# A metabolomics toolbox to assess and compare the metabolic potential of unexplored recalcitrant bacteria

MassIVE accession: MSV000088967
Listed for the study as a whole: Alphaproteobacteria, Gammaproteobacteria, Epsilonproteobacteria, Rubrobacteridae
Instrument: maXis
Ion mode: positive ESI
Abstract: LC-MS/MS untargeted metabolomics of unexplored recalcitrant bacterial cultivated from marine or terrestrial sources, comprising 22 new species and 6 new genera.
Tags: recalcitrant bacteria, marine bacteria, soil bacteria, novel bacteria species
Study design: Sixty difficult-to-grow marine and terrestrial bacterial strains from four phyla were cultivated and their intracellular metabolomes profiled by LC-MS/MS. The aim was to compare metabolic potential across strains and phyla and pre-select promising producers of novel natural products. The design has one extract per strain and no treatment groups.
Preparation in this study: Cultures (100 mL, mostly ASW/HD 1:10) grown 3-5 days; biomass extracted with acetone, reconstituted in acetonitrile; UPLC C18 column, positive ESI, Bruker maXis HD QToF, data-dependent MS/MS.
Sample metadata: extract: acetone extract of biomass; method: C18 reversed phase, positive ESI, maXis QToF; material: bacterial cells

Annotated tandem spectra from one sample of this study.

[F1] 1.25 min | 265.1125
strong (>30%): 122.0717 [C6H8N3+]
medium (5-30%): 81.0449 [C4H5N2+] 123.0751 144.0483 [C6H10NOS+]
weak (<5%): 113.0300
ID: Ion formula C12H17N4OS+; adduct and structure open. Class: Diazines. Confidence 1.00.

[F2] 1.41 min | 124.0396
strong (>30%): 124.0395 [C6H6NO2+ (precursor)]
medium (5-30%): 78.0337 [C5H4N+ (loss of CH2O2)] 80.0494 [C5H6N+ (loss of CO2)] 84.0809
weak (<5%): 77.0385 79.0409 [C5H5N+•] 81.0525 95.0493 96.0447 106.0291 [C6H4NO+ (loss of H2O)] 122.0238
ID: nicotinic acid, C6H5NO2, [M+H]+, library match (level 2). SMILES c1(C(=O)O)cccnc1 Could also be Isonicotinic acid (O=C(O)c1ccncc1).

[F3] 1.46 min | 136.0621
strong (>30%): 136.0622 [C5H6N5+ (precursor)]
medium (5-30%): 65.0136 [C3HN2+ (loss of C2H5N3)] 92.0248 [C4H2N3+ (loss of CH4N2)] 94.0402 [C4H4N3+ (loss of CH2N2)] 119.0358 [C5H3N4+ (loss of NH3)]
weak (<5%): 67.0293 [C3H3N2+ (loss of C2H3N3)] 82.0400 [C3H4N3+ (loss of C2H2N2)] 91.0547 110.0351
ID: Ion formula C5H6N5+; adduct and structure open. Class: Imidazopyrimidines. Confidence 1.00.

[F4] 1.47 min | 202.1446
strong (>30%): 144.1023 [C7H14NO2+ (loss of C3H6O)]
medium (5-30%): 86.0602 [C4H8NO+] 87.0442 [C4H7O2+] 104.0709 [C4H10NO2+ (loss of C6H10O)] 126.0917 [C7H12NO+ (loss of C3H8O2)] 145.1059
weak (<5%): 69.0337 [C4H5O+] 84.0809 [C5H10N+] 140.1076 202.1447 [C10H20NO3+ (precursor)]
ID: Likely formula C10H19NO3 ([M+H]+, ion C10H20NO3+). Class: Carboxylic acids and derivatives. Confidence 0.98.
Possible structures for C10H19NO3 [M+H]+ (probability): CC(=O)CC(C)(C)NCCCC(=O)O (in silico) 0.10; something else 0.90

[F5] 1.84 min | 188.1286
strong (>30%): 112.0760 [C6H10NO+ (loss of C3H8O2)] 130.0866 [C6H12NO2+ (loss of C3H6O)]
medium (5-30%): 69.0337 [C4H5O+] 84.0808 [C5H10N+] 87.0441 [C4H7O2+] 126.0916 [C7H12NO+ (loss of C2H6O2)] 131.0900
weak (<5%): 113.0798
ID: Likely formula C9H17NO3 ([M+H]+, ion C9H18NO3+). Class: Carboxylic acids and derivatives. Confidence 0.97.

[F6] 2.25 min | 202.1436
strong (>30%): 144.1022 [C7H14NO2+ (loss of C3H6O)]
medium (5-30%): 86.0602 [C4H8NO+] 87.0441 [C4H7O2+] 98.0968 [C6H12N+] 104.0707 [C4H10NO2+ (loss of C6H10O)] 126.0917 [C7H12NO+ (loss of C3H8O2)] 145.1054
weak (<5%): 69.0336 202.1435 [C10H20NO3+ (precursor)]
ID: Likely formula C10H19NO3 ([M+H]+, ion C10H20NO3+). Confidence 0.98.
Possible structures for C10H19NO3 [M+H]+ (probability): CC(=O)CC(C)(C)NCCCC(=O)O (in silico) 0.10; something else 0.90

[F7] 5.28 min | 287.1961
strong (>30%): 229.1545 [C11H21N2O3+ (loss of C3H6O)]
medium (5-30%): 84.0808 [C5H10N+] 126.0911 [C7H12NO+] 230.1574
weak (<5%): 183.1491 [C10H19N2O+]
ID: Likely formula C14H26N2O4 ([M+H]+, ion C14H27N2O4+). Class: Carboxylic acids and derivatives. Confidence 0.97.

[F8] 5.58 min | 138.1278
strong (>30%): 121.1015 [C9H13+ (loss of NH3)] 138.1281 [C9H16N+ (precursor)]
medium (5-30%): 93.0701 [C7H9+ (loss of C2H7N)] 96.0813 [C6H10N+ (loss of C3H6)] 105.0694
weak (<5%): 77.0382 94.0651 [C6H8N+ (loss of C3H8)] 122.1040
ID: Ion formula C9H16N+; adduct and structure open. Confidence 1.00.

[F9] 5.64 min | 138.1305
strong (>30%): 121.1016 [C9H13+ (loss of NH3)] 138.1283 [C9H16N+ (precursor)]
medium (5-30%): 77.0385 79.0539 [C6H7+ (loss of C3H9N)] 91.0546 93.0705 [C7H9+ (loss of C2H7N)] 96.0814 [C6H10N+ (loss of C3H6)] 122.1052
ID: Ion formula C9H16N+; adduct and structure open. Confidence 0.91.

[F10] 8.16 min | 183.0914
strong (>30%): 183.0915 [C12H11N2+ (precursor)]
medium (5-30%): 84.9593 97.9686 115.0543 [C9H7+ (loss of C3H4N2)]
ID: Likely formula C12H10N2 ([M+H]+, ion C12H11N2+). Confidence 0.98.
Possible structures for C12H10N2 [M+H]+ (probability): Harman, Cc1nccc2c1[nH]c1ccccc12 0.32; something else 0.68

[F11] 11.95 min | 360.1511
strong (>30%): 360.1504 [C25H18N3+ (precursor)]
medium (5-30%): 216.0814 [C16H10N+] 217.0867 242.0839 [C17H10N2+•] 243.0915 [C17H11N2+] 343.1230 [C25H15N2+ (loss of NH3)] 358.1346
weak (<5%): 189.0709 [C15H9+] 215.0730 [C16H9N+•] 342.1149 [C25H14N2+•] 344.1231
ID: Likely formula C25H17N3 ([M+H]+, ion C25H18N3+). Confidence 0.98.
Possible structures for C25H17N3 [M+H]+ (probability): Turbomycin A, C1=Nc2ccccc2C1=C(c1c[nH]c2ccccc12)c1c[nH]c2ccccc12 0.23; 2,3-bis(1H-indol-3-yl)quinoline, c1ccc2nc(-c3c[nH]c4ccccc34)c(-c3c[nH]c4ccccc34)cc2c1 0.11; 2-[bis(1H-indol-2-yl)methylidene]indole, C1=c2ccccc2=NC1=C(c1cc2ccccc2[nH]1)c1cc2ccccc2[nH]1 0.05; something else 0.61

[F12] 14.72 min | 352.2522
strong (>30%): 124.0066 [C2H6NO3S+] 334.2421 [C17H36NO3S+ (loss of H2O)]
medium (5-30%): 81.0698 [C6H9+] 95.0858 [C7H11+] 97.1014 [C7H13+] 105.9959 [C2H4NO2S+] 109.1017 [C8H13+] 252.2693 [C17H34N+ (loss of H4O4S)] 335.2454 352.2527 [C17H38NO4S+ (precursor)]
weak (<5%): 67.0539 [C5H7+] 83.0857 [C6H11+] 123.1172 [C9H15+] 336.2394
ID: Likely formula C17H37NO4S ([M+H]+, ion C17H38NO4S+). Class: Organic sulfonic acids and derivatives. Confidence 0.98.
Possible structures for C17H37NO4S [M+H]+ (probability): Capnine, CC(C)CCCCCCCCCCCC(O)C(N)CS(=O)(=O)O 0.30; CCCCCCCCCCCCCCC(O)C(N)CS(=O)(=O)O (in silico) 0.08; something else 0.62

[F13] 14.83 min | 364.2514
strong (>30%): 124.0064 [C2H6NO3S+] 346.2415 [C18H36NO3S+ (loss of H2O)]
medium (5-30%): 79.0542 [C6H7+] 81.0697 [C6H9+] 93.0696 [C7H9+] 105.9956 [C2H4NO2S+] 107.0853 [C8H11+] 121.1015 [C9H13+] 135.1169 [C10H15+] 150.0222 [C4H8NO3S+] 164.0378 [C5H10NO3S+] 264.2689 [C18H34N+ (loss of H4O4S)] 347.2442 364.2515 [C18H38NO4S+ (precursor)]
ID: Best formula C18H37NO4S as [M+H]+; not identified further.

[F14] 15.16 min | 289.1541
strong (>30%): 177.0286 [C4H11NaO4P+] 233.0918 [C8H19NaO4P+ (loss of C4H8)] 289.1540 [C12H27NaO4P+ (precursor)]
medium (5-30%): 234.0955
weak (<5%): 120.9668
ID: Likely formula C12H27O4P ([M+Na]+, ion C12H27NaO4P+). Confidence 0.99.
Possible structures for C12H27O4P [M+Na]+ (probability): Triisobutyl phosphate, CC(C)COP(=O)(OCC(C)C)OCC(C)C 0.27; Tributyl phosphate, CCCCOP(=O)(OCCCC)OCCCC 0.06; something else 0.67

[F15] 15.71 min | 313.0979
strong (>30%): 266.0845 [C19H10N2+•] 313.0985 [C20H13N2O2+ (precursor)]
medium (5-30%): 238.0659 240.0808 [C18H10N+ (loss of C2H3NO2)] 241.0881 267.0906 294.0797 295.0869 [C20H11N2O+ (loss of H2O)] 296.0901
weak (<5%): 265.0758
ID: Likely formula C20H12N2O2 ([M+H]+, ion C20H13N2O2+). Confidence 0.98.
Possible structures for C20H12N2O2 [M+H]+ (probability): 5,8-dihydroquinolino[4,3-b]acridine-6,13-dione, O=c1c2ccccc2[nH]c2cc3c(=O)[nH]c4ccccc4c3cc12 0.19; 5,12-dihydroquinolino[4,3-j]phenanthridine-6,13-dione, O=c1[nH]c2ccccc2c2cc3c(=O)[nH]c4ccccc4c3cc12 0.13; O=c1[nH]c2ccccc2c2c1c(=O)[nH]c1c3ccccc3ccc12 0.10; Quinacridone, O=c1c2ccccc2[nH]c2cc3c(=O)c4ccccc4[nH]c3cc12 0.07; 5,13-dihydroquinolino[2,3-a]acridine-8,14-dione, O=c1c2ccccc2[nH]c2c1ccc1[nH]c3ccccc3c(=O)c12 0.04; something else 0.47

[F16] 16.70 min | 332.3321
strong (>30%): 91.0546 [C7H7+] 332.3326 [C23H42N+ (precursor)]
medium (5-30%): 240.2693 [C16H34N+ (loss of C7H8)]
weak (<5%): 58.0650 65.0386 [C5H5+] 92.0584 241.2722
ID: [M]+ of C23H42N: Benzyl-dimethyl-tetradecylammonium, CCCCCCCCCCCCCC[N+](C)(C)Cc1ccccc1, or an isomer much like it. Confidence 0.96.
Possible structures for C23H42N [M]+ (probability): Benzyl-dimethyl-tetradecylammonium, CCCCCCCCCCCCCC[N+](C)(C)Cc1ccccc1 0.96; something else 0.04

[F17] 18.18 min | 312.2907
strong (>30%): 294.2805 [C19H36NO+ (loss of H2O)] 312.2912 [C19H38NO2+ (precursor)]
medium (5-30%): 84.0445 [C4H6NO+] 295.2846
weak (<5%): 224.2012 238.2181 [C15H28NO+ (loss of C4H10O)]
ID: Likely formula C19H37NO2 ([M+H]+, ion C19H38NO2+). Confidence 0.82.

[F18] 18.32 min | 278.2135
strong (>30%): 134.0603 [C8H8NO+] 150.0555 [C8H8NO2+] 151.0632 [C8H9NO2+•] 166.0869 [C9H12NO2+ (*OC(=O)c1ccc(N(C)C)cc1)] 278.2123 [C17H28NO2+ (precursor)]
medium (5-30%): 152.0661 167.0899
weak (<5%): 106.0656 [C7H8N+]
ID: 2-Ethylhexyl 4-(dimethylamino)benzoate, CCCCC(CC)COC(=O)c1ccc(N(C)C)cc1; C17H27NO2, [M+H]+. No standard was run. Class: Benzene and substituted derivatives. Confidence 0.95.
Possible structures for C17H27NO2 [M+H]+ (probability): 2-Ethylhexyl 4-(dimethylamino)benzoate, CCCCC(CC)COC(=O)c1ccc(N(C)C)cc1 0.95; something else 0.05

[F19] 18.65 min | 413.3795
strong (>30%): 81.0695 [C6H9+] 95.0862 [C7H11+] 105.0704 [C8H9+] 133.1021 [C10H13+] 159.1175 [C12H15+] 395.3688 [C29H47+ (loss of H2O)] 413.3782 [C29H49O+ (precursor)]
medium (5-30%): 79.0545 [C6H7+] 91.0547 [C7H7+] 93.0705 [C7H9+] 145.1021 [C11H13+] 213.1624 396.3703
ID: Tentative composition C29H49O+. Class: Steroids and steroid derivatives. Confidence 0.78.

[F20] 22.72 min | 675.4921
strong (>30%): 675.4919 [C37H68N2NaO7+ (precursor)]
weak (<5%): 309.2795 [C20H37O2+] 420.2150 [C21H33NaO7+•] 435.2841 588.4621 634.4113 657.4788 [C37H66N2NaO6+ (loss of H2O)]
ID: Likely formula C37H68N2O7 ([M+Na]+, ion C37H68N2NaO7+). Class: Carboxylic acids and derivatives. Confidence 0.92.
Possible structures for C37H68N2O7 [M+Na]+ (probability): CC(C)CCCCCCCC=CCCC(=O)OC(CCCCCCCCCCCC(C)C)CC(=O)NCC(=O)NC(CO)C(=O)O 0.46; CCCCCC=CCCCCCCCC(=O)OC(CCCCCCCC)CCCCCCCC(=O)NCC(=O)NC(CO)C(=O)O 0.13; something else 0.41
